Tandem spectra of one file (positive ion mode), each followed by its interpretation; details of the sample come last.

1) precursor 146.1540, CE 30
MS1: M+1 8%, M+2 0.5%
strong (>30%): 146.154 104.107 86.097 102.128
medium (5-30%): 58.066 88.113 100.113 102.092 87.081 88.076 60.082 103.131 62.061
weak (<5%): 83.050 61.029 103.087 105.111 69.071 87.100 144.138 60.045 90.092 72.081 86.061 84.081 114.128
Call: Composition C8H20NO+; not identified further. (p = 0.93). It comes off at 10.7 min.
Annotated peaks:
- 146.154 = precursor
- 104.107 = C5H14NO+ (loss of C3H6)
- 102.128 = C6H16N+ (loss of C2H4O)
- 102.092 = C5H12NO+ (loss of C3H8)
- 100.113 = C6H14N+ (loss of C2H6O)
- 90.092 = C4H12NO+ (loss of C4H8)
- 88.113 = C5H14N+ (loss of C3H6O)
- 88.076 = C4H10NO+ (loss of C4H10)
- 87.081 = C5H11O+ (loss of C3H9N)
- 86.097 = C5H12N+ (loss of C3H8O)
- 69.071 = C5H9+ (loss of C3H11NO)
- 62.061 = C2H8NO+ (loss of C6H12)
- 60.082 = C3H10N+ (loss of C5H10O)
- 60.045 = C2H6NO+ (loss of C6H14)
- 58.066 = C3H8N+ (loss of C5H12O)

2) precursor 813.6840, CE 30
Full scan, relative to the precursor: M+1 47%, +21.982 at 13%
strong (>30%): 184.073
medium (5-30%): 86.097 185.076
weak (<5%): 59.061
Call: SM 42:2;O2, C47H93N2O6P, [M+H]+; sphingomyelin by its class-specific fragments. Only the total of carbons and double bonds is known. It comes off at 10.7 min.
Annotated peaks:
- 184.073 = C5H15NO4P+
- 86.097 = C5H12N+

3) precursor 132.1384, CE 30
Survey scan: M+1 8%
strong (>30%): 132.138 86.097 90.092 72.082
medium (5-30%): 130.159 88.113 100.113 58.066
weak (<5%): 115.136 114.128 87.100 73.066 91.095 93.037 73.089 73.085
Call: Composition C7H18NO+; not identified further. (p = 1.00). It comes off at 10.7 min.
Annotated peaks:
- 132.138 = precursor
- 114.128 = C7H16N+ (loss of H2O)
- 100.113 = C6H14N+ (loss of CH4O)
- 90.092 = C4H12NO+ (loss of C3H6)
- 88.113 = C5H14N+ (loss of C2H4O)
- 86.097 = C5H12N+ (loss of C2H6O)
- 73.066 = C4H9O+ (loss of C3H9N)
- 72.082 = C4H10N+ (loss of C3H8O)
- 58.066 = C3H8N+ (loss of C4H10O)

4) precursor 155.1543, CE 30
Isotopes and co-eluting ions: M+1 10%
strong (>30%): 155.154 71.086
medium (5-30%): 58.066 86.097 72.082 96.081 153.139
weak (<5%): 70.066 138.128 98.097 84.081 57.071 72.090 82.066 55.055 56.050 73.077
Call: Composition C9H19N2+; not identified further. (p = 0.98). It comes off at 10.8 min.
Annotated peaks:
- 155.154 = precursor
- 138.128 = C9H16N+ (loss of NH3)
- 98.097 = C6H12N+ (loss of C3H7N)
- 96.081 = C6H10N+ (loss of C3H9N)
- 86.097 = C5H12N+ (loss of C4H7N)
- 84.081 = C5H10N+ (loss of C4H9N)
- 82.066 = C5H8N+ (loss of C4H11N)
- 72.082 = C4H10N+ (loss of C5H9N)
- 71.086 = C5H11+ (loss of C4H8N2)
- 70.066 = C4H8N+ (loss of C5H11N)
- 58.066 = C3H8N+ (loss of C6H11N)
- 57.071 = C4H9+ (loss of C5H10N2)

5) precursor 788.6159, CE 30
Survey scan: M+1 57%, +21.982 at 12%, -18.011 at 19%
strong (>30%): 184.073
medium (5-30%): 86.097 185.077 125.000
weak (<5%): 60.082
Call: Lipid: PC 36:1 (C44H86NO8P, [M+H]+). It comes off at 10.8 min.
Annotated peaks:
- 184.073 = C5H15NO4P+
- 125.000 = C2H6O4P+
- 86.097 = C5H12N+

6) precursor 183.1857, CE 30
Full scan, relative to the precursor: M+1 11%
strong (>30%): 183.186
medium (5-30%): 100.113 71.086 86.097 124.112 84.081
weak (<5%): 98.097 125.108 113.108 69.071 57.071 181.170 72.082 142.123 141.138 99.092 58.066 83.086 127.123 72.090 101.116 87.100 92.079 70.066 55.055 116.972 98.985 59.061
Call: Composition C11H23N2+; not identified further. (p = 0.99). It comes off at 10.8 min.
Annotated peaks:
- 183.186 = precursor
- 141.138 = C8H17N2+ (loss of C3H6)
- 127.123 = C7H15N2+ (loss of C4H8)
- 125.108 = C7H13N2+ (loss of C4H10)
- 124.112 = C8H14N+ (loss of C3H9N)
- 113.108 = C6H13N2+ (loss of C5H10)
- 100.113 = C6H14N+ (loss of C5H9N)
- 99.092 = C5H11N2+ (loss of C6H12)
- 98.097 = C6H12N+ (loss of C5H11N)
- 86.097 = C5H12N+ (loss of C6H11N)
- 84.081 = C5H10N+ (loss of C6H13N)
- 83.086 = C6H11+
- 72.082 = C4H10N+
- 71.086 = C5H11+
- 69.071 = C5H9+
- 58.066 = C3H8N+
- 57.071 = C4H9+

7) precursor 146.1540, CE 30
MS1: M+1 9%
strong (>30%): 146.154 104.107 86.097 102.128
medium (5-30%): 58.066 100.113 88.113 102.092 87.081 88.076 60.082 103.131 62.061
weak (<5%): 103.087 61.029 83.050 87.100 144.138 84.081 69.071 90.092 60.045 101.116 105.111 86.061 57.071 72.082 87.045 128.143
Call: Composition C8H20NO+; not identified further. (p = 0.93). It comes off at 10.9 min.
Annotated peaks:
- 146.154 = precursor
- 104.107 = C5H14NO+ (loss of C3H6)
- 102.128 = C6H16N+ (loss of C2H4O)
- 102.092 = C5H12NO+ (loss of C3H8)
- 100.113 = C6H14N+ (loss of C2H6O)
- 90.092 = C4H12NO+ (loss of C4H8)
- 88.113 = C5H14N+ (loss of C3H6O)
- 88.076 = C4H10NO+ (loss of C4H10)
- 87.081 = C5H11O+ (loss of C3H9N)
- 86.097 = C5H12N+ (loss of C3H8O)
- 84.081 = C5H10N+ (loss of C3H10O)
- 69.071 = C5H9+ (loss of C3H11NO)
- 62.061 = C2H8NO+ (loss of C6H12)
- 60.082 = C3H10N+ (loss of C5H10O)
- 60.045 = C2H6NO+ (loss of C6H14)
- 58.066 = C3H8N+ (loss of C5H12O)

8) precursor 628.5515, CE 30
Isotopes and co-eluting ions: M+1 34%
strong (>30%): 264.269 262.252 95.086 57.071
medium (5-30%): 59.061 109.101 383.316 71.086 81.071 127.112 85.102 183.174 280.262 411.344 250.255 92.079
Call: Composition C37H74NO6+; not identified further. (p = 0.99). It comes off at 10.9 min.
Annotated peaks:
- 383.316 = C23H43O4+
- 264.269 = C18H34N+
- 183.174 = C12H23O+
- 127.112 = C8H15O+
- 109.101 = C8H13+
- 95.086 = C7H11+
- 85.102 = C6H13+
- 81.071 = C6H9+
- 71.086 = C5H11+
- 57.071 = C4H9+

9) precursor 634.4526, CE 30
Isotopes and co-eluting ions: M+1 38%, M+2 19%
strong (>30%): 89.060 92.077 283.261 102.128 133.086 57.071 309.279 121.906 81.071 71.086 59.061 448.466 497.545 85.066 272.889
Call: Composition C33H64NO10+; not identified further. Class: Phenol ethers. (p = 0.90). It comes off at 10.9 min.
Annotated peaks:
- 133.086 = C6H13O3+
- 89.060 = C4H9O2+
- 85.066 = C5H9O+
- 81.071 = C6H9+
- 71.086 = C5H11+
- 57.071 = C4H9+

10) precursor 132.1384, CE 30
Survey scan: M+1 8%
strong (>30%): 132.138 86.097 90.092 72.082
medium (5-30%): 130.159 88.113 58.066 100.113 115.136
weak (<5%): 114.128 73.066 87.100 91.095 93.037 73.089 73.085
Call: Composition C7H18NO+; not identified further. (p = 0.99). It comes off at 10.9 min.
Annotated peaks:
- 132.138 = precursor
- 114.128 = C7H16N+ (loss of H2O)
- 100.113 = C6H14N+ (loss of CH4O)
- 90.092 = C4H12NO+ (loss of C3H6)
- 88.113 = C5H14N+ (loss of C2H4O)
- 86.097 = C5H12N+ (loss of C2H6O)
- 73.066 = C4H9O+ (loss of C3H9N)
- 72.082 = C4H10N+ (loss of C3H8O)
- 58.066 = C3H8N+ (loss of C4H10O)

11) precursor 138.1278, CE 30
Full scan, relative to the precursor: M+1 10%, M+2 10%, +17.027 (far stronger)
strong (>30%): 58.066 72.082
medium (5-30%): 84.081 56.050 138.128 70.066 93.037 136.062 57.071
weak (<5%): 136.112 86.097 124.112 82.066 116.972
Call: Composition C9H16N+; not identified further. (p = 0.99). It comes off at 11.0 min.
Annotated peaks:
- 138.128 = precursor
- 84.081 = C5H10N+ (loss of C4H6)
- 72.082 = C4H10N+ (loss of C5H6)
- 70.066 = C4H8N+ (loss of C5H8)
- 58.066 = C3H8N+ (loss of C6H8)
- 57.071 = C4H9+ (loss of C5H7N)
- 56.050 = C3H6N+ (loss of C6H10)

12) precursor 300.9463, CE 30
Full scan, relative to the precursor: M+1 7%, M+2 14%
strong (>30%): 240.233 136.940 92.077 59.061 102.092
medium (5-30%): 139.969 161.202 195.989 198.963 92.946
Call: Not annotated. It comes off at 11.0 min.

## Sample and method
Organism: Homo sapiens
Acquired on: Thermo Q Exactive Orbitrap
Genotype: IFITM3 overexpression
Strain: K562
Material: cultured cells
Sample metadata: group: K562 Oe-IFITM3; chromatography: Reversed phase; ACQUITY UPLC HSS T3 (150 x 2.1mm,1.8um)
Project: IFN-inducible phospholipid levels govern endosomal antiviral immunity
